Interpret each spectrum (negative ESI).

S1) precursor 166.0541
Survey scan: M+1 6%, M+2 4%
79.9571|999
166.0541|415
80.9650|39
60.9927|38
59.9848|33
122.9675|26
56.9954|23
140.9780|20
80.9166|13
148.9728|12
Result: C5H12NO3S- fits the precursor and fragments; [M-H]- of C5H13NO3S. Structure not assigned. Eluted at 1852 s. Collision energy 77.

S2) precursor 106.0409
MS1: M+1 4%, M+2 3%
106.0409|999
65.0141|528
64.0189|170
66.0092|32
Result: C5H4N3-; most likely C5H5N3 as [M-H]-. No structure assigned. Eluted at 1852 s. Collision energy 77.
Fragment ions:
64.0189 C4H2N- (CH2N2 lost)
65.0141 C3HN2- (C2H3N lost)
106.0409 C5H4N3- precursor

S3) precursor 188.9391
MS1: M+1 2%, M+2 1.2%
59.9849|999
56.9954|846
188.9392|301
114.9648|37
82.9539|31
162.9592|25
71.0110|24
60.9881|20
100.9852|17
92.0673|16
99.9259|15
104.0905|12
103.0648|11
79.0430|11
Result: No confident match or formula. Eluted at 1854 s. Collision energy 77.

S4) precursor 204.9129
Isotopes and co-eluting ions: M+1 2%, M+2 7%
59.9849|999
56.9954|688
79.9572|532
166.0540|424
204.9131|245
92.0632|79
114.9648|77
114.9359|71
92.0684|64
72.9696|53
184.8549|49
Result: Unassigned. Eluted at 1860 s. Collision energy 77.

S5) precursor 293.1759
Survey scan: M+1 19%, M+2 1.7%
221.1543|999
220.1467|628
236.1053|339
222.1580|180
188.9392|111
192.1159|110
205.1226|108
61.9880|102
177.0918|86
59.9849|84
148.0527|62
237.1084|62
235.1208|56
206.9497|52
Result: The ion is C17H25O4-. Eluted at 1864 s. Collision energy 77.
Fragment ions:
177.0918 C11H13O2-
192.1159 C12H16O2-•
205.1226 C13H17O2- (C4H8O2 lost)
220.1467 C14H20O2-•
221.1543 C14H21O2- (C3H4O2 lost)
236.1053 C13H16O4-•

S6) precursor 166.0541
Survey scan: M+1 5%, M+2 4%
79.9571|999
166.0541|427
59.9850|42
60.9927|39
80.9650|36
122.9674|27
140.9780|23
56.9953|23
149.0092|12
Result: Formula C5H13NO3S ([M-H]-), rings plus double bonds: 0. No structure assigned. Eluted at 1873 s. Collision energy 77.

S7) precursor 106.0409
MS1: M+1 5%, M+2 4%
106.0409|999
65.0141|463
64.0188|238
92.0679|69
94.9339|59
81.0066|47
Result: C5H4N3-; most likely C5H5N3 as [M-H]-. No structure assigned. Eluted at 1874 s. Collision energy 77.
Fragment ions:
64.0188 C4H2N- (CH2N2 lost)
65.0141 C3HN2- (C2H3N lost)
106.0409 C5H4N3- precursor

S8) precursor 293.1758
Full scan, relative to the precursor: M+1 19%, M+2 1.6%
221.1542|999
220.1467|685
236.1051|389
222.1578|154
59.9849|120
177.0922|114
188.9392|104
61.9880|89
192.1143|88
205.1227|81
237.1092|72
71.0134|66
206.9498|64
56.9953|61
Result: C17H25O4-; most likely C17H26O4 as [M-H]-. No structure assigned. Eluted at 1877 s. Collision energy 77.
Structure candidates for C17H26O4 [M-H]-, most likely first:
CC(C)(C)C1=CC(O)(CCC(=O)O)C=C(C(C)(C)C)C1=O, p=0.32
2-(3,5-ditert-butyl-4-hydroxyphenoxy)propanoic acid, CC(Oc1cc(C(C)(C)C)c(O)c(C(C)(C)C)c1)C(=O)O, p=0.10
something else, p=0.58
Fragment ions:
71.0134 C3H3O2-
177.0922 C11H13O2-
205.1227 C13H17O2- (C4H8O2 lost)
220.1467 C14H20O2-•
221.1542 C14H21O2- (C3H4O2 lost)
236.1051 C13H16O4-•

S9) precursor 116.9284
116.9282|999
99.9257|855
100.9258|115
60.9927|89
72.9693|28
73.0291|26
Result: Unassigned. Eluted at 1882 s. Collision energy 77.

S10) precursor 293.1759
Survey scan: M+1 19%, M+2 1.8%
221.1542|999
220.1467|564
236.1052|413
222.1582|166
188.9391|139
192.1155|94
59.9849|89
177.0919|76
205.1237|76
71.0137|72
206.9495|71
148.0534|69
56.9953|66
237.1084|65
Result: C17H25O4-; most likely C17H26O4 as [M-H]-. No structure assigned. Eluted at 1891 s. Collision energy 77.
Structure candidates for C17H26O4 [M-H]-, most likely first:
CC(C)(C)C1=CC(O)(CCC(=O)O)C=C(C(C)(C)C)C1=O, p=0.32
2-(3,5-ditert-butyl-4-hydroxyphenoxy)propanoic acid, CC(Oc1cc(C(C)(C)C)c(O)c(C(C)(C)C)c1)C(=O)O, p=0.10
something else, p=0.58
Fragment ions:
71.0137 C3H3O2-
177.0919 C11H13O2-
205.1237 C13H17O2- (C4H8O2 lost)
220.1467 C14H20O2-•
221.1542 C14H21O2- (C3H4O2 lost)
236.1052 C13H16O4-•

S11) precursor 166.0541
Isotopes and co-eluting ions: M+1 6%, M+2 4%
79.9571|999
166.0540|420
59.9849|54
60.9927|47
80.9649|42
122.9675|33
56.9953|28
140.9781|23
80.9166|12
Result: C5H12NO3S- fits the precursor and fragments; [M-H]- of C5H13NO3S. Structure not assigned. Eluted at 1896 s. Collision energy 77.
Fragment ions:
60.9927 CHO3-
80.9649 HO3S- (C5H11N lost)
166.0540 C5H12NO3S- precursor

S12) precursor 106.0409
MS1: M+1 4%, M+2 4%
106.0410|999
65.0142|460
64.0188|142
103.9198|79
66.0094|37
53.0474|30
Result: C5H4N3-; most likely C5H5N3 as [M-H]-. No structure assigned. Eluted at 1896 s. Collision energy 77.
Structure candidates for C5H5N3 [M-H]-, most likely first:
5H-imidazo[1,2-b]pyrazole, c1cn2[nH]ccc2n1, p=0.11
3-methyl-1,2,4-triazacyclohepta-2,4,6,7-tetraene, CC1=NN=C=CC=N1, p=0.07
something else, p=0.82
Fragment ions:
64.0188 C4H2N- (CH2N2 lost)
65.0142 C3HN2- (C2H3N lost)
106.0410 C5H4N3- precursor

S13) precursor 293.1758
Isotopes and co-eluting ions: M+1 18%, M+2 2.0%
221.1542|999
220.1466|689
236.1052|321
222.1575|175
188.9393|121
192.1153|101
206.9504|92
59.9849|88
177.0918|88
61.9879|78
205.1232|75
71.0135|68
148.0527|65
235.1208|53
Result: C17H25O4-; most likely C17H26O4 as [M-H]-. No structure assigned. Eluted at 1905 s. Collision energy 77.
Structure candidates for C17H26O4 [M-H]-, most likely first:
CC(C)(C)C1=CC(O)(CCC(=O)O)C=C(C(C)(C)C)C1=O, p=0.32
2-(3,5-ditert-butyl-4-hydroxyphenoxy)propanoic acid, CC(Oc1cc(C(C)(C)C)c(O)c(C(C)(C)C)c1)C(=O)O, p=0.10
something else, p=0.58
Fragment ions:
71.0135 C3H3O2-
177.0918 C11H13O2-
192.1153 C12H16O2-•
205.1232 C13H17O2- (C4H8O2 lost)
220.1466 C14H20O2-•
221.1542 C14H21O2- (C3H4O2 lost)
236.1052 C13H16O4-•

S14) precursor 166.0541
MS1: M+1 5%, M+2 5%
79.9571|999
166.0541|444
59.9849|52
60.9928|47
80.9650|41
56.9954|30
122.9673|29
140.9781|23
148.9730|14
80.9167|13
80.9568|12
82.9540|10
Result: C5H12NO3S-; most likely C5H13NO3S as [M-H]-. No structure assigned. Eluted at 1917 s. Collision energy 77.
Structure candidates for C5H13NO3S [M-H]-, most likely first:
2-(propylamino)ethanesulfonic acid, CCCNCCS(=O)(=O)O, p=0.08
2-(propan-2-ylamino)ethanesulfonic acid, CC(C)NCCS(=O)(=O)O, p=0.04
something else, p=0.88
Fragment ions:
60.9928 CHO3-
80.9650 HO3S- (C5H11N lost)
166.0541 C5H12NO3S- precursor

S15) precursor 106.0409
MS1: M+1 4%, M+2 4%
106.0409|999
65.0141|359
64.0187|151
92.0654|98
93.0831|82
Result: C5H4N3-; most likely C5H5N3 as [M-H]-. No structure assigned. Eluted at 1918 s. Collision energy 77.
Fragment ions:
64.0187 C4H2N- (CH2N2 lost)
65.0141 C3HN2- (C2H3N lost)
106.0409 C5H4N3- precursor

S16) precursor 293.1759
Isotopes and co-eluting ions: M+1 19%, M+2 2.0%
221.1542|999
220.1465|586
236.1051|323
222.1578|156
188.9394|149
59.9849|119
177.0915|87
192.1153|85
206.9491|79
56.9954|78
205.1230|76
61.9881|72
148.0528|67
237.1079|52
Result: C17H25O4-; most likely C17H26O4 as [M-H]-. No structure assigned. Eluted at 1919 s. Collision energy 77.
Structure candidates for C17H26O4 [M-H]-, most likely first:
CC(C)(C)C1=CC(O)(CCC(=O)O)C=C(C(C)(C)C)C1=O, p=0.32
2-(3,5-ditert-butyl-4-hydroxyphenoxy)propanoic acid, CC(Oc1cc(C(C)(C)C)c(O)c(C(C)(C)C)c1)C(=O)O, p=0.10
something else, p=0.58
Fragment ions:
177.0915 C11H13O2-
205.1230 C13H17O2- (C4H8O2 lost)
220.1465 C14H20O2-•
221.1542 C14H21O2- (C3H4O2 lost)
236.1051 C13H16O4-•

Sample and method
Organism listed for the study: Mus musculus
Instrument: Thermo Q Exactive Orbitrap
Run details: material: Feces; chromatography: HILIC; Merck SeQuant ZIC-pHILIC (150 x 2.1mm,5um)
Data set: Human to mouse microbiota transfer model demonstrates disease-modifying effects of the short-chain fatty acid biotherapy modified microbiota
Accession: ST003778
